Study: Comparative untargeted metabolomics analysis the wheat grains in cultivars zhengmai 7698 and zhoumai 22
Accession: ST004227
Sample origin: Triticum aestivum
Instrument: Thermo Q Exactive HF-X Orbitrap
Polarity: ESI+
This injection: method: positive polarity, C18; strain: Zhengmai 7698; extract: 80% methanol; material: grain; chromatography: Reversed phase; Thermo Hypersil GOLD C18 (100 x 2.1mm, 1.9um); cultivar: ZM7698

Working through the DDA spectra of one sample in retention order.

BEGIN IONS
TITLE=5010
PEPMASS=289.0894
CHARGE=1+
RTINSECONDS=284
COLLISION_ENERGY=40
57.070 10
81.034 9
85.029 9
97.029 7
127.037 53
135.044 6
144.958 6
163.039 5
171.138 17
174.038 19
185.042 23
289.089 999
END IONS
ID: C10H18NaO8+; most likely C10H18O8 as [M+Na]+. No structure assigned. Estimated probability 0.97.
Peak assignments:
- 289.089 = C10H18NaO8+ precursor
- 185.042 = C6H10NaO5+
- 163.039 = C9H7O3+
- 135.044 = C8H7O2+
- 127.037 = C4H8NaO3+
- 97.029 = C5H5O2+
- 85.029 = C4H5O2+
- 81.034 = C5H5O+
- 57.070 = C4H9+

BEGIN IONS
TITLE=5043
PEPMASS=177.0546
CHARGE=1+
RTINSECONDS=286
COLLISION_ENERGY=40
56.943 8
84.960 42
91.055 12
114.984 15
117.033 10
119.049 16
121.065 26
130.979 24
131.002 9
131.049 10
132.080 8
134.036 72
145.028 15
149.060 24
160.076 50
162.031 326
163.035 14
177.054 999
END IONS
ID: Composition C10H9O3+; not identified further. Estimated probability 1.00.
Peak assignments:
- 177.054 = C10H9O3+ precursor
- 162.031 = C9H6O3+•
- 149.060 = C9H9O2+ (loss of CO)
- 134.036 = C8H6O2+•
- 121.065 = C8H9O+ (loss of C2O2)
- 119.049 = C8H7O+ (loss of C2H2O2)

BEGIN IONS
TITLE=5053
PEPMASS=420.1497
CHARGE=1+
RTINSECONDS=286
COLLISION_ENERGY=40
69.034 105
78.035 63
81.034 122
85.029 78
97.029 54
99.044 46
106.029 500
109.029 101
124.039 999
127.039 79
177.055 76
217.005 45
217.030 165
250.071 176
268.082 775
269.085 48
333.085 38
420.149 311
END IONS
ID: C17H26NO11+; most likely C17H25NO11 as [M+H]+. No structure assigned. Likely class: Fatty Acyls. Estimated probability 0.98.
Chance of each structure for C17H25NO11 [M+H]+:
- O=C(OCC1OC(OCC(O)C(O)C(O)CO)C(O)C(O)C1O)c1cccnc1 (in silico), p=0.16
- O=C(OCC1OC(OC(C(O)CO)C(O)CO)C(O)C(O)C1O)c1cccnc1 (in silico), p=0.03
- O=C(OCC1OC(OC(CO)C(O)C(O)CO)C(O)C(O)C1O)c1cccnc1 (in silico), p=0.03
- something else, p=0.78
Peak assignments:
- 420.149 = C17H26NO11+ precursor
- 268.082 = C12H14NO6+
- 177.055 = C10H9O3+
- 127.039 = C6H7O3+
- 124.039 = C6H6NO2+
- 109.029 = C6H5O2+
- 106.029 = C6H4NO+
- 99.044 = C5H7O2+
- 97.029 = C5H5O2+
- 85.029 = C4H5O2+
- 81.034 = C5H5O+
- 78.035 = C5H4N+
- 69.034 = C4H5O+
